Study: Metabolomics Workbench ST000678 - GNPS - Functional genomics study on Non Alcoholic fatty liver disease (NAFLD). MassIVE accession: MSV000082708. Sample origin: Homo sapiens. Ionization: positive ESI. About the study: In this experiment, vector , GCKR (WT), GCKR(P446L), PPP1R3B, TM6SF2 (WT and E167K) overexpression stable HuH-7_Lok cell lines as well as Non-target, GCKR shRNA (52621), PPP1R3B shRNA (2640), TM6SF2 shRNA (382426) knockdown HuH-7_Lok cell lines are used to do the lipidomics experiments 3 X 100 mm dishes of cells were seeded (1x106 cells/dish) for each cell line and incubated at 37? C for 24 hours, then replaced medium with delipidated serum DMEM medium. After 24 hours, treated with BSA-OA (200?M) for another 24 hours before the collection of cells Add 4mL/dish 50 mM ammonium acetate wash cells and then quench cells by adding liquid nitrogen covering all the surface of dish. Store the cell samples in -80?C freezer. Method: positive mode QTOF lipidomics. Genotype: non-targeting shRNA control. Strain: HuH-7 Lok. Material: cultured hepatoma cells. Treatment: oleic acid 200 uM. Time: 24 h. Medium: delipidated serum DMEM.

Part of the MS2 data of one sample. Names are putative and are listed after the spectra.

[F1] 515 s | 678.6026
{"x": [205.193, 271.242, 289.252, 341.305, 355.320, 363.289, 377.303, 643.564, 661.576, 678.604], "intensity": [5, 10, 17, 10, 100, 21, 7, 40, 26, 92], "assignment": ["", "C20H31+", "C20H33O+", "C21H41O3+", "C22H43O3+", "C23H39O3+", "C24H41O3+", "C42H75O4+ loss of H2O + NH3", "C42H77O5+ loss of NH3", "C42H80NO5+ (precursor)"]}
[F2] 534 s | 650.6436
{"x": [252.269, 264.268, 282.279, 368.389, 602.623, 614.624, 632.633, 650.644], "intensity": [12, 49, 18, 5, 10, 34, 100, 26], "assignment": ["C17H34N+", "C18H34N+", "C18H36NO+", "C24H50NO+", "C41H80NO+ loss of CH4O2", "C42H80NO+ loss of 2 H2O", "C42H82NO2+ loss of H2O", "C42H84NO3+ (precursor)"]}
[F3] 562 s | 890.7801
{"x": [339.289, 549.487, 573.487, 575.502, 577.519, 590.485, 591.495, 601.517, 603.533, 605.539, 617.513, 837.731, 855.741, 872.766, 873.749, 890.776], "intensity": [6, 7, 49, 14, 13, 4, 17, 13, 54, 4, 7, 12, 100, 5, 9, 59], "assignment": ["C21H39O3+", "C35H65O4+", "C37H65O4+", "C37H67O4+", "C37H69O4+", "", "C37H67O5+", "C39H69O4+", "C39H71O4+", "", "C39H69O5+", "C55H97O5+ loss of 2 H2O + NH3", "C55H99O6+ loss of H2O + NH3", "C55H102NO6+ loss of H2O", "C55H101O7+ loss of NH3", "C55H104NO7+ (precursor)"]}
[F4] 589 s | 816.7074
{"x": [311.257, 339.288, 493.423, 495.436, 517.424, 519.440, 521.454, 543.438, 545.454, 547.469, 549.486, 571.470, 573.486, 575.501, 599.501, 799.680, 816.703], "intensity": [5, 5, 24, 5, 23, 18, 6, 4, 50, 100, 28, 13, 35, 16, 6, 12, 96], "assignment": ["C19H35O3+", "C21H39O3+", "C31H57O4+", "", "C33H57O4+", "C33H59O4+", "C33H61O4+", "C35H59O4+", "C35H61O4+", "C35H63O4+", "C35H65O4+", "C37H63O4+", "C37H65O4+", "C37H67O4+", "C39H67O4+", "C51H91O6+ loss of NH3", "C51H94NO6+ (precursor)"]}
[F5] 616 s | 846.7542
{"x": [313.273, 523.470, 547.470, 549.487, 573.485, 575.502, 577.516, 601.518, 603.533, 829.727, 846.751], "intensity": [6, 38, 58, 13, 52, 25, 100, 13, 13, 11, 62], "assignment": ["C19H37O3+", "C33H63O4+", "C35H63O4+", "C35H65O4+", "C37H65O4+", "C37H67O4+", "C37H69O4+", "C39H69O4+", "C39H71O4+", "C53H97O6+ loss of NH3", "C53H100NO6+ (precursor)"]}
[F6] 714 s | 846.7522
{"x": [184.074, 339.303, 521.434, 547.466, 549.485, 573.469, 573.490, 575.503, 577.509, 601.517, 603.534, 661.594, 661.639, 788.615, 829.706, 829.743, 829.884, 846.748], "intensity": [1, 1, 1, 16, 9, 2, 1, 17, 8, 3, 7, 2, 2, 2, 1, 2, 2, 100], "assignment": ["", "C25H39+", "", "", "C35H65O4+", "", "C37H65O4+", "C37H67O4+", "C36H67NO4+•", "C39H69O4+", "C39H71O4+", "", "", "", "", "", "", "C53H100NO6+ (precursor)"]}
[F7] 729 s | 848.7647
{"x": [549.486, 575.501, 577.513, 603.530, 848.767], "intensity": [47, 13, 20, 15, 100], "assignment": ["C35H65O4+", "C37H67O4+", "", "", "C53H102NO6+ (precursor)"]}

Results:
F1 (678.6026): Fragments are those of a diacylglycerol. Mass fits DG 19:0_20:3, C42H76O5, as [M+NH4]+.
F2 (650.6436): Fragments are those of a ceramide. Mass fits Cer 18:1;O2/24:0, C42H83NO3, as [M+H]+.
F3 (890.7801): Best ion formula, uncertain: C55H104NO7+.
F4 (816.7074): Level 3: TG 48:4 | C51H90O6 | [M+NH4]+. Sum composition; the individual chains are not resolved.
F5 (846.7542): Level 3: TG 50:3 | C53H96O6 | [M+NH4]+. Only the total of carbons and double bonds is known.
F6 (846.7522): Ion formula C53H100NO6+; adduct and structure open. Likely class: Glycerolipids.
F7 (848.7647): [M+NH4]+ of TG 50:2, C53H98O6 (rule-based lipid annotation).
